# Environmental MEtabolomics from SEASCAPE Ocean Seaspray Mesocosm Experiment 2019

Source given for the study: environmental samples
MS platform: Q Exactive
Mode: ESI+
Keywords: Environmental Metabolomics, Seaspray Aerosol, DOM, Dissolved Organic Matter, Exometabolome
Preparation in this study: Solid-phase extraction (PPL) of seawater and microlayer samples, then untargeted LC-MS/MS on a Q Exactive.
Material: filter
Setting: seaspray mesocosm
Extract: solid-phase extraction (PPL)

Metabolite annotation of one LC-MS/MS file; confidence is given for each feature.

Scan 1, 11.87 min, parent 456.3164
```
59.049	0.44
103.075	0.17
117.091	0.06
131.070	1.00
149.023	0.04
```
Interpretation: Likely formula C21H42O9 ([M+NH4]+, ion C21H46NO9+). Likely class: Organooxygen compounds.
Annotated peaks: 59.049 = C3H7O+ | 103.075 = C5H11O2+ | 117.091 = C6H13O2+ | 131.070 = C6H11O3+ | 149.023 = C8H5O3+
Ranked candidates for C21H42O9 [M+NH4]+: 0.15 CC(O)COC(C)COC(C)COC(C)COC(C)COC(C)COC(C)C(=O)O (in silico) | 0.05 CC(O)COC(C)COC(C)COC(C)COC(C)COC(C)COCCC(=O)O | 0.80 other

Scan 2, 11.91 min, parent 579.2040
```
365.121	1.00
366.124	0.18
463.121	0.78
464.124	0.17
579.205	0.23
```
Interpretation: Likely formula C26H36O13 ([M+Na]+, ion C26H36NaO13+).
Annotated peaks: 365.121 = C16H22NaO8+ | 463.121 = C20H24NaO11+ | 579.205 = precursor

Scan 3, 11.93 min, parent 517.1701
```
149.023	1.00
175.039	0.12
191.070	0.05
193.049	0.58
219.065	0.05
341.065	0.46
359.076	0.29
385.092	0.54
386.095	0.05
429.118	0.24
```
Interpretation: Likely formula C26H28O11 ([M+H]+, ion C26H29O11+). Likely class: Carboxylic acids and derivatives.
Annotated peaks: 149.023 = C8H5O3+ | 175.039 = C10H7O3+ | 191.070 = C11H11O3+ | 193.049 = C10H9O4+ | 219.065 = C12H11O4+ | 341.065 = C18H13O7+ | 359.076 = C18H15O8+ | 385.092 = C20H17O8+ | 429.118 = C22H21O9+ (loss of C4H8O2)
Ranked candidates for C26H28O11 [M+H]+: 0.09 O=C1OCCOCCOCCOC(=O)c2ccc(cc2)C(=O)OCCOCCOC(=O)c2ccc1cc2 (in silico) | 0.03 O=C1OCCOCCOCCOCCOC(=O)c2ccc(cc2)C(=O)OCCOC(=O)c2ccc1cc2 (in silico) | 0.88 other

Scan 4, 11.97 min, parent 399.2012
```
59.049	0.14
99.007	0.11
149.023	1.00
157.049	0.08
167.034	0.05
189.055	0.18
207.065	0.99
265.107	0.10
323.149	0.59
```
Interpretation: Likely formula C20H30O8 ([M+H]+, ion C20H31O8+). Likely class: Benzene and substituted derivatives.
Annotated peaks: 59.049 = C3H7O+ | 99.007 = C4H3O3+ | 149.023 = C8H5O3+ | 157.049 = C7H9O4+ | 167.034 = C8H7O4+ | 189.055 = C11H9O3+ | 207.065 = C11H11O4+ | 265.107 = C14H17O5+ | 323.149 = C17H23O6+ (loss of C3H8O2)
Ranked candidates for C20H30O8 [M+H]+: 0.21 bis[2-(2-hydroxypropoxy)propyl] benzene-1,4-dicarboxylate, CC(O)COC(C)COC(=O)c1ccc(C(=O)OCC(C)OCC(C)O)cc1 | 0.08 CC(O)COCC(C)OC(=O)c1ccc(C(=O)OC(C)COCC(C)O)cc1 | 0.06 bis[3-(3-hydroxypropoxy)propyl] benzene-1,4-dicarboxylate, O=C(OCCCOCCCO)c1ccc(C(=O)OCCCOCCCO)cc1 | 0.05 bis[3-(3-hydroxypropoxy)propyl] benzene-1,3-dicarboxylate, O=C(OCCCOCCCO)c1cccc(C(=O)OCCCOCCCO)c1 | 0.60 other

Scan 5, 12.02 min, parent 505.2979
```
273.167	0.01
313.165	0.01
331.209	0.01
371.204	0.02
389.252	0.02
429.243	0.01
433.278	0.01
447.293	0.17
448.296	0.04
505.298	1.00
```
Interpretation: Likely formula C23H46O10 ([M+Na]+, ion C23H46NaO10+).
Annotated peaks: 273.167 = C12H26NaO5+ | 331.209 = C15H32NaO6+ | 371.204 = C17H32NaO7+ | 433.278 = C22H41O8+ (loss of CH5NaO2) | 447.293 = C21H44NaO8+ (loss of C2H2O2) | 505.298 = precursor
Ranked candidates for C23H46O10 [M+Na]+: 0.12 CC(O)COC(C)COC(C)COC(C)COC(C)COC(C)COC(C)COCC(=O)O (in silico) | 0.07 CC(CO)OCC(C)OCC(C)OCC(C)OCC(C)OCC(C)OCC(C)OCC(=O)O (in silico) | 0.81 other

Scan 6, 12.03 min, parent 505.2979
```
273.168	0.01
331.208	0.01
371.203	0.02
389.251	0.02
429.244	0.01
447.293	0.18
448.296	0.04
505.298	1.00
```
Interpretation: Likely formula C23H46O10 ([M+Na]+, ion C23H46NaO10+).
Annotated peaks: 273.168 = C12H26NaO5+ | 331.208 = C15H32NaO6+ | 371.203 = C17H32NaO7+ | 389.251 = C18H38NaO7+ | 447.293 = C21H44NaO8+ (loss of C2H2O2) | 505.298 = precursor
Ranked candidates for C23H46O10 [M+Na]+: 0.12 CC(O)COC(C)COC(C)COC(C)COC(C)COC(C)COC(C)COCC(=O)O (in silico) | 0.07 CC(CO)OCC(C)OCC(C)OCC(C)OCC(C)OCC(C)OCC(C)OCC(=O)O (in silico) | 0.81 other

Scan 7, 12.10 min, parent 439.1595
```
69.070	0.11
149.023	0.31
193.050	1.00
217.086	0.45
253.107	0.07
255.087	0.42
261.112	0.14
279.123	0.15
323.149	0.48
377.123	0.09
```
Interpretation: Likely formula C21H26O10 ([M+H]+, ion C21H27O10+). Likely class: Carboxylic acids and derivatives.
Annotated peaks: 69.070 = C5H9+ | 149.023 = C8H5O3+ | 193.050 = C10H9O4+ | 217.086 = C13H13O3+ | 253.107 = C13H17O5+ | 255.087 = C12H15O6+ | 261.112 = C15H17O4+ | 279.123 = C15H19O5+ | 323.149 = C17H23O6+ | 377.123 = C19H21O8+ (loss of C2H6O2)

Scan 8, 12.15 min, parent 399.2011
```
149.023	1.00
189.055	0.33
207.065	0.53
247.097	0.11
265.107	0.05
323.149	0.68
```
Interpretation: Likely formula C20H30O8 ([M+H]+, ion C20H31O8+). Likely class: Benzene and substituted derivatives.
Annotated peaks: 149.023 = C8H5O3+ | 189.055 = C11H9O3+ | 207.065 = C11H11O4+ | 265.107 = C14H17O5+ | 323.149 = C17H23O6+ (loss of C3H8O2)
Ranked candidates for C20H30O8 [M+H]+: 0.21 bis[2-(2-hydroxypropoxy)propyl] benzene-1,4-dicarboxylate, CC(O)COC(C)COC(=O)c1ccc(C(=O)OCC(C)OCC(C)O)cc1 | 0.08 CC(O)COCC(C)OC(=O)c1ccc(C(=O)OC(C)COCC(C)O)cc1 | 0.06 bis[3-(3-hydroxypropoxy)propyl] benzene-1,4-dicarboxylate, O=C(OCCCOCCCO)c1ccc(C(=O)OCCCOCCCO)cc1 | 0.05 bis[3-(3-hydroxypropoxy)propyl] benzene-1,3-dicarboxylate, O=C(OCCCOCCCO)c1cccc(C(=O)OCCCOCCCO)c1 | 0.60 other

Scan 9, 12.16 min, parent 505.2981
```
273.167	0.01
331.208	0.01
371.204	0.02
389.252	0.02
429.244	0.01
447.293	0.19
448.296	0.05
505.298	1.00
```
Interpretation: Likely formula C23H46O10 ([M+Na]+, ion C23H46NaO10+).
Annotated peaks: 273.167 = C12H26NaO5+ | 331.208 = C15H32NaO6+ | 371.204 = C17H32NaO7+ | 429.244 = C20H38NaO8+ (loss of C3H8O2) | 447.293 = C21H44NaO8+ (loss of C2H2O2) | 505.298 = precursor
Ranked candidates for C23H46O10 [M+Na]+: 0.12 CC(O)COC(C)COC(C)COC(C)COC(C)COC(C)COC(C)COCC(=O)O (in silico) | 0.07 CC(CO)OCC(C)OCC(C)OCC(C)OCC(C)OCC(C)OCC(C)OCC(=O)O (in silico) | 0.81 other

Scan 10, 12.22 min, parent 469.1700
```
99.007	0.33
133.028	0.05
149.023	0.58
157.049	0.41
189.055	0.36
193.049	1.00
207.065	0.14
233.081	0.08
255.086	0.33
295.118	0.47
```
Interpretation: The ion is C22H29O11+.
Annotated peaks: 99.007 = C4H3O3+ | 133.028 = C8H5O2+ | 149.023 = C8H5O3+ | 157.049 = C7H9O4+ | 189.055 = C11H9O3+ | 193.049 = C10H9O4+ | 207.065 = C11H11O4+ | 233.081 = C13H13O4+ | 255.086 = C12H15O6+ | 295.118 = C15H19O6+

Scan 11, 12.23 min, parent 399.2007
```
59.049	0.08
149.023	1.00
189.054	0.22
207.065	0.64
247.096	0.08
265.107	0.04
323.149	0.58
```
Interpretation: Likely formula C20H30O8 ([M+H]+, ion C20H31O8+). Likely class: Benzene and substituted derivatives.
Annotated peaks: 59.049 = C3H7O+ | 149.023 = C8H5O3+ | 189.054 = C11H9O3+ | 207.065 = C11H11O4+ | 265.107 = C14H17O5+ | 323.149 = C17H23O6+ (loss of C3H8O2)
Ranked candidates for C20H30O8 [M+H]+: 0.21 bis[2-(2-hydroxypropoxy)propyl] benzene-1,4-dicarboxylate, CC(O)COC(C)COC(=O)c1ccc(C(=O)OCC(C)OCC(C)O)cc1 | 0.08 CC(O)COCC(C)OC(=O)c1ccc(C(=O)OC(C)COCC(C)O)cc1 | 0.06 bis[3-(3-hydroxypropoxy)propyl] benzene-1,4-dicarboxylate, O=C(OCCCOCCCO)c1ccc(C(=O)OCCCOCCCO)cc1 | 0.05 bis[3-(3-hydroxypropoxy)propyl] benzene-1,3-dicarboxylate, O=C(OCCCOCCCO)c1cccc(C(=O)OCCCOCCCO)c1 | 0.60 other

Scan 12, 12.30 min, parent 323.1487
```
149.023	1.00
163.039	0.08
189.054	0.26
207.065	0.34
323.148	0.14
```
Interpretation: The ion is C17H23O6+. Possibly formed in the source.
Annotated peaks: 149.023 = C8H5O3+ | 163.039 = C9H7O3+ | 189.054 = C11H9O3+ | 207.065 = C11H11O4+ | 323.148 = precursor

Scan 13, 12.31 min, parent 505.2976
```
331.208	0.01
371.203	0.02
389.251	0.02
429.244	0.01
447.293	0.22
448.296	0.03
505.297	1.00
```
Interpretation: Likely formula C23H46O10 ([M+Na]+, ion C23H46NaO10+).
Annotated peaks: 331.208 = C15H32NaO6+ | 371.203 = C17H32NaO7+ | 389.251 = C18H38NaO7+ | 429.244 = C20H38NaO8+ (loss of C3H8O2) | 447.293 = C21H44NaO8+ (loss of C2H2O2) | 505.297 = precursor
Ranked candidates for C23H46O10 [M+Na]+: 0.12 CC(O)COC(C)COC(C)COC(C)COC(C)COC(C)COC(C)COCC(=O)O (in silico) | 0.07 CC(CO)OCC(C)OCC(C)OCC(C)OCC(C)OCC(C)OCC(C)OCC(=O)O (in silico) | 0.81 other

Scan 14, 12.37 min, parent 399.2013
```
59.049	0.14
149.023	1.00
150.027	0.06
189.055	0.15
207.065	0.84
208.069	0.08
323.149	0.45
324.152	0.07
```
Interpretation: Likely formula C20H30O8 ([M+H]+, ion C20H31O8+). Likely class: Benzene and substituted derivatives.
Annotated peaks: 59.049 = C3H7O+ | 149.023 = C8H5O3+ | 189.055 = C11H9O3+ | 207.065 = C11H11O4+ | 323.149 = C17H23O6+ (loss of C3H8O2)
Ranked candidates for C20H30O8 [M+H]+: 0.21 bis[2-(2-hydroxypropoxy)propyl] benzene-1,4-dicarboxylate, CC(O)COC(C)COC(=O)c1ccc(C(=O)OCC(C)OCC(C)O)cc1 | 0.08 CC(O)COCC(C)OC(=O)c1ccc(C(=O)OC(C)COCC(C)O)cc1 | 0.06 bis[3-(3-hydroxypropoxy)propyl] benzene-1,4-dicarboxylate, O=C(OCCCOCCCO)c1ccc(C(=O)OCCCOCCCO)cc1 | 0.05 bis[3-(3-hydroxypropoxy)propyl] benzene-1,3-dicarboxylate, O=C(OCCCOCCCO)c1cccc(C(=O)OCCCOCCCO)c1 | 0.60 other

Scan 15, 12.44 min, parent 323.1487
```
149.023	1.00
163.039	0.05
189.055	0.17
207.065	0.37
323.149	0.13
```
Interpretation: The ion is C17H23O6+.
Annotated peaks: 149.023 = C8H5O3+ | 163.039 = C9H7O3+ | 189.055 = C11H9O3+ | 207.065 = C11H11O4+ | 323.149 = precursor

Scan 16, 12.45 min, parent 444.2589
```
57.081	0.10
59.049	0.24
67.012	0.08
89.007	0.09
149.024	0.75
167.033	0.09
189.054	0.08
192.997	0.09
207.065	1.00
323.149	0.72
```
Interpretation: Likely formula C22H34O8 ([M+NH4]+, ion C22H38NO8+).
Annotated peaks: 59.049 = C3H7O+ | 149.024 = C8H5O3+ | 167.033 = C8H7O4+ | 189.054 = C11H9O3+ | 192.997 = C5H5O8+ | 207.065 = C11H11O4+

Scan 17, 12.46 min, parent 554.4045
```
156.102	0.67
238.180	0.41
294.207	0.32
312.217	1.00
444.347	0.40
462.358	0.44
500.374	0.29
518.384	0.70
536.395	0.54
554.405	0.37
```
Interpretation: The ion is C31H56NO7+.
Annotated peaks: 156.102 = C8H14NO2+ | 238.180 = C14H24NO2+ | 294.207 = C17H28NO3+ | 312.217 = C17H30NO4+ | 444.347 = C28H46NO3+ | 462.358 = C28H48NO4+ (loss of C3H8O3) | 500.374 = C31H50NO4+ (loss of 3 H2O) | 518.384 = C31H52NO5+ (loss of 2 H2O) | 536.395 = C31H54NO6+ (loss of H2O) | 554.405 = precursor

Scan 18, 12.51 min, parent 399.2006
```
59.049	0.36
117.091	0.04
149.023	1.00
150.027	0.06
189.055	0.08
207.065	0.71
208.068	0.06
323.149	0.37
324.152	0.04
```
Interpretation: Likely formula C20H30O8 ([M+H]+, ion C20H31O8+). Likely class: Benzene and substituted derivatives.
Annotated peaks: 59.049 = C3H7O+ | 117.091 = C6H13O2+ | 149.023 = C8H5O3+ | 189.055 = C11H9O3+ | 207.065 = C11H11O4+ | 323.149 = C17H23O6+ (loss of C3H8O2)
Ranked candidates for C20H30O8 [M+H]+: 0.21 bis[2-(2-hydroxypropoxy)propyl] benzene-1,4-dicarboxylate, CC(O)COC(C)COC(=O)c1ccc(C(=O)OCC(C)OCC(C)O)cc1 | 0.08 CC(O)COCC(C)OC(=O)c1ccc(C(=O)OC(C)COCC(C)O)cc1 | 0.06 bis[3-(3-hydroxypropoxy)propyl] benzene-1,4-dicarboxylate, O=C(OCCCOCCCO)c1ccc(C(=O)OCCCOCCCO)cc1 | 0.05 bis[3-(3-hydroxypropoxy)propyl] benzene-1,3-dicarboxylate, O=C(OCCCOCCCO)c1cccc(C(=O)OCCCOCCCO)c1 | 0.60 other

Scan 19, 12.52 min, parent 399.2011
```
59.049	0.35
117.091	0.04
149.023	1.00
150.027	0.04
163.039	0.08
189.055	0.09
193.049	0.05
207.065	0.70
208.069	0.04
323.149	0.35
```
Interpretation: Likely formula C20H30O8 ([M+H]+, ion C20H31O8+). Likely class: Benzene and substituted derivatives.
Annotated peaks: 59.049 = C3H7O+ | 117.091 = C6H13O2+ | 149.023 = C8H5O3+ | 163.039 = C9H7O3+ | 189.055 = C11H9O3+ | 193.049 = C10H9O4+ | 207.065 = C11H11O4+ | 323.149 = C17H23O6+ (loss of C3H8O2)
Ranked candidates for C20H30O8 [M+H]+: 0.21 bis[2-(2-hydroxypropoxy)propyl] benzene-1,4-dicarboxylate, CC(O)COC(C)COC(=O)c1ccc(C(=O)OCC(C)OCC(C)O)cc1 | 0.08 CC(O)COCC(C)OC(=O)c1ccc(C(=O)OC(C)COCC(C)O)cc1 | 0.06 bis[3-(3-hydroxypropoxy)propyl] benzene-1,4-dicarboxylate, O=C(OCCCOCCCO)c1ccc(C(=O)OCCCOCCCO)cc1 | 0.05 bis[3-(3-hydroxypropoxy)propyl] benzene-1,3-dicarboxylate, O=C(OCCCOCCCO)c1cccc(C(=O)OCCCOCCCO)c1 | 0.60 other

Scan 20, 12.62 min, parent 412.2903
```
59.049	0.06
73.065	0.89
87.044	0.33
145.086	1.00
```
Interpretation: Ion formula probably C19H42NO8+.
Annotated peaks: 59.049 = C3H7O+ | 73.065 = C4H9O+ | 87.044 = C4H7O2+ | 145.086 = C7H13O3+

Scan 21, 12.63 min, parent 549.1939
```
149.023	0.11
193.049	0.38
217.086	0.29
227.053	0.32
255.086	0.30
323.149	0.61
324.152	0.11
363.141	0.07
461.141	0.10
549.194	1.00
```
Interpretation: Likely formula C25H34O12 ([M+Na]+, ion C25H34NaO12+).
Annotated peaks: 149.023 = C8H5O3+ | 193.049 = C10H9O4+ | 217.086 = C13H13O3+ | 227.053 = C8H12NaO6+ | 255.086 = C12H15O6+ | 323.149 = C17H23O6+ | 363.141 = C17H24NaO7+ | 461.141 = C21H26NaO10+ (loss of C4H8O2) | 549.194 = precursor

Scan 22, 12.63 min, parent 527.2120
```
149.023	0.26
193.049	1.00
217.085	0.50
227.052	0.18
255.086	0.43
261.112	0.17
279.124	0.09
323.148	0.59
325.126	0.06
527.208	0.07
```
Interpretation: The ion is C25H35O12+. This ion alone may not settle the call.
Annotated peaks: 149.023 = C8H5O3+ | 193.049 = C10H9O4+ | 217.085 = C13H13O3+ | 255.086 = C12H15O6+ | 261.112 = C15H17O4+ | 323.148 = C17H23O6+ | 527.208 = precursor

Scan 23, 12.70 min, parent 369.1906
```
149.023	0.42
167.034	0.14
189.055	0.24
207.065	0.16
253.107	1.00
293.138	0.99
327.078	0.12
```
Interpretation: Likely formula C19H28O7 ([M+H]+, ion C19H29O7+).
Annotated peaks: 149.023 = C8H5O3+ | 167.034 = C8H7O4+ | 189.055 = C11H9O3+ | 207.065 = C11H11O4+ | 253.107 = C13H17O5+ | 293.138 = C16H21O5+ (loss of C3H8O2)

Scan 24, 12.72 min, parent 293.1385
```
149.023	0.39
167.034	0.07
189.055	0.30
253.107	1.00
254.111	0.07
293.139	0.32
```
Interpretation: Ion formula probably C16H21O5+.
Annotated peaks: 149.023 = C8H5O3+ | 167.034 = C8H7O4+ | 189.055 = C11H9O3+ | 253.107 = C13H17O5+ (loss of C3H4) | 293.139 = precursor

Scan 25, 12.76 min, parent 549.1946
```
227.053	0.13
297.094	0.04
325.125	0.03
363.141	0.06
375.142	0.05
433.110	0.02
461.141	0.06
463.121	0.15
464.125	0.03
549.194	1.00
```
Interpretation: Likely formula C25H34O12 ([M+Na]+, ion C25H34NaO12+).
Annotated peaks: 227.053 = C8H12NaO6+ | 297.094 = C12H18NaO7+ | 325.125 = C14H22NaO7+ | 363.141 = C17H24NaO7+ | 375.142 = C18H24NaO7+ | 433.110 = C19H22NaO10+ | 461.141 = C21H26NaO10+ (loss of C4H8O2) | 549.194 = precursor

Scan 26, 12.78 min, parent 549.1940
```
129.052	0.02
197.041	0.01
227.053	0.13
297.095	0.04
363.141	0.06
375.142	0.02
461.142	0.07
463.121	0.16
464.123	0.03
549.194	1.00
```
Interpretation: Likely formula C25H34O12 ([M+Na]+, ion C25H34NaO12+).
Annotated peaks: 129.052 = C4H10NaO3+ | 197.041 = C7H10NaO5+ | 227.053 = C8H12NaO6+ | 297.095 = C12H18NaO7+ | 363.141 = C17H24NaO7+ | 375.142 = C18H24NaO7+ | 461.142 = C21H26NaO10+ (loss of C4H8O2) | 463.121 = C20H24NaO11+ (loss of C5H10O) | 549.194 = precursor

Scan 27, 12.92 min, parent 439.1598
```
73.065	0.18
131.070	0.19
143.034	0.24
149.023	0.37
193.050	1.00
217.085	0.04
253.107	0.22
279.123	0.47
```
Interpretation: The ion is C21H27O10+.
Annotated peaks: 73.065 = C4H9O+ | 131.070 = C6H11O3+ | 143.034 = C6H7O4+ | 149.023 = C8H5O3+ | 193.050 = C10H9O4+ | 217.085 = C13H13O3+ | 253.107 = C13H17O5+ | 279.123 = C15H19O5+

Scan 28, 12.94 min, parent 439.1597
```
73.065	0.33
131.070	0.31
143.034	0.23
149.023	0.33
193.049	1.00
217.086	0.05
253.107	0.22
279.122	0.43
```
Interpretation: The ion is C21H27O10+.
Annotated peaks: 73.065 = C4H9O+ | 131.070 = C6H11O3+ | 143.034 = C6H7O4+ | 149.023 = C8H5O3+ | 193.049 = C10H9O4+ | 217.086 = C13H13O3+ | 253.107 = C13H17O5+ | 279.122 = C15H19O5+

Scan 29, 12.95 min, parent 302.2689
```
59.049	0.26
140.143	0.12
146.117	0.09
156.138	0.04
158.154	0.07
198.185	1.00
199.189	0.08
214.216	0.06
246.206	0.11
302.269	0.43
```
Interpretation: The ion is C17H36NO3+.
Annotated peaks: 59.049 = C3H7O+ | 140.143 = C9H18N+ | 146.117 = C7H16NO2+ | 156.138 = C9H18NO+ | 158.154 = C9H20NO+ | 198.185 = C12H24NO+ | 214.216 = C13H28NO+ (loss of C4H8O2) | 246.206 = C13H28NO3+ (loss of C4H8) | 302.269 = precursor

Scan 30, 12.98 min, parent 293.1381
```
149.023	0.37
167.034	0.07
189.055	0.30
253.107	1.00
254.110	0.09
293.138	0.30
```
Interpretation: Ion formula probably C16H21O5+.
Annotated peaks: 149.023 = C8H5O3+ | 167.034 = C8H7O4+ | 189.055 = C11H9O3+ | 253.107 = C13H17O5+ (loss of C3H4) | 293.138 = precursor
